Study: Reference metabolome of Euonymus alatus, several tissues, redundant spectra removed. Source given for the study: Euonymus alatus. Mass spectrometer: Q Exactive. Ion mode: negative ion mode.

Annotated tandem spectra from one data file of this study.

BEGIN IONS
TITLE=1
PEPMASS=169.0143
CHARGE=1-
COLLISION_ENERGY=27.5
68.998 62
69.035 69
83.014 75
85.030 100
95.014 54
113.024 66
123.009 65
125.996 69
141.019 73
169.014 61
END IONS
Ion formula C7H5O5-; adduct and structure open. (p = 1.00).
Peaks:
- 169.014: precursor
- 141.019: C6H5O4-
- 113.024: C5H5O3-
- 95.014: C5H3O2-
- 85.030: C4H5O2-
- 83.014: C4H3O2-
- 69.035: C4H5O-
- 68.998: C3HO2-

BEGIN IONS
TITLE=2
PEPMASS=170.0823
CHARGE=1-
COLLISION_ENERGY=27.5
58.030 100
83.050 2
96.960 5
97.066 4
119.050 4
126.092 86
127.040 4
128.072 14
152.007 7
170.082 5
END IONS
Ion formula C8H12NO3-; adduct and structure open. (p = 1.00).
Peaks:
- 170.082: precursor
- 128.072: C6H10NO2-
- 126.092: C7H12NO-
- 97.066: C6H9O-
- 58.030: C2H4NO-

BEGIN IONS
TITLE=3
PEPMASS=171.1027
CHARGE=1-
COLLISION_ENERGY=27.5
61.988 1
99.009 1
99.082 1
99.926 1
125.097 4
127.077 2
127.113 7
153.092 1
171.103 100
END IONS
Ion formula C9H15O3-; adduct and structure open. (p = 1.00).
Peaks:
- 171.103: precursor
- 153.092: C9H13O2-
- 127.113: C8H15O-
- 127.077: C7H11O2-
- 125.097: C8H13O-
- 99.082: C6H11O-
- 99.009: C4H3O3-

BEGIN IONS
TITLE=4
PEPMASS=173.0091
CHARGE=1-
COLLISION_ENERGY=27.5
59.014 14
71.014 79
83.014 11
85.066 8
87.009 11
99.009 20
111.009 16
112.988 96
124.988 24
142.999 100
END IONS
Neutral formula C6H6O6 ([M-H]-); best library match Dehydroascorbic acid, SMILES OC(CO)C1OC(=O)C(=O)C1=O. Belongs to Organoheterocyclic compounds > Lactones.
Peaks:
- 142.999: C5H3O5-
- 112.988: C4HO4- (piece *C1OC(=O)C(=O)C1=O)
- 111.009: C5H3O3-
- 99.009: C4H3O3-
- 87.009: C3H3O3-
- 83.014: C4H3O2-
- 71.014: C3H3O2-
- 59.014: C2H3O2- acetate or sugar cross-ring ion

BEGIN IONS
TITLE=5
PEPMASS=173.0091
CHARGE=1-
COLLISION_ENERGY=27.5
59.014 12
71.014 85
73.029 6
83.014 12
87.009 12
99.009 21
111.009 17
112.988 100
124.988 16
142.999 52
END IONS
C6H6O6, seen as [M-H]-. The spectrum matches Dehydroascorbic acid, O=C1OC(C(O)CO)C(=O)C1=O (MSI level 2). Belongs to Organoheterocyclic compounds / Lactones.
Peaks:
- 142.999: C5H3O5-
- 112.988: C4HO4- (piece *C1OC(=O)C(=O)C1=O)
- 111.009: C5H3O3-
- 99.009: C4H3O3-
- 87.009: C3H3O3-
- 83.014: C4H3O2-
- 73.029: C3H5O2-
- 71.014: C3H3O2-
- 59.014: C2H3O2- acetate or sugar cross-ring ion

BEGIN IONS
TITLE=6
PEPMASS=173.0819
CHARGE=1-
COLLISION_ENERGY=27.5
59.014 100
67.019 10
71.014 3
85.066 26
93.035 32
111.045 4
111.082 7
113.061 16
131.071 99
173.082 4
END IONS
Ion formula C8H13O4-; adduct and structure open. (p = 1.00).
Peaks:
- 173.082: precursor
- 131.071: C6H11O3-
- 113.061: C6H9O2-
- 111.082: C7H11O-
- 93.035: C6H5O-
- 85.066: C5H9O-
- 67.019: C4H3O-
- 59.014: C2H3O2-

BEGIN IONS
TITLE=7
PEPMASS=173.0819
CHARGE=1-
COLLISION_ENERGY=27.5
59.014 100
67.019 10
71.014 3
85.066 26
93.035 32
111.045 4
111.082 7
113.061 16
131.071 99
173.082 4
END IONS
Ion formula C8H13O4-; adduct and structure open. (p = 0.91).
Peaks:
- 173.082: precursor
- 131.071: C6H11O3-
- 113.061: C6H9O2-
- 111.082: C7H11O-
- 93.035: C6H5O-
- 85.066: C5H9O-
- 67.019: C4H3O-
- 59.014: C2H3O2-

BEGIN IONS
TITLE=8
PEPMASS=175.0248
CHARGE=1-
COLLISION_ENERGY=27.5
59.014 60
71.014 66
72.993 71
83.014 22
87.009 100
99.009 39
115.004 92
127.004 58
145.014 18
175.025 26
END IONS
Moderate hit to Ascorbic acid, O=C1OC(C(O)CO)C(O)=C1O; C6H8O6 as [M-H]-. The formula is firmer than the structure. Could also be OCC(O)c1oc(O)c(O)c1O.
Peaks:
- 175.025: precursor
- 127.004: C5H3O4-
- 115.004: C4H3O4-
- 99.009: C4H3O3-
- 87.009: C3H3O3-
- 83.014: C4H3O2-
- 72.993: C2HO3-
- 71.014: C3H3O2-
- 59.014: C2H3O2-
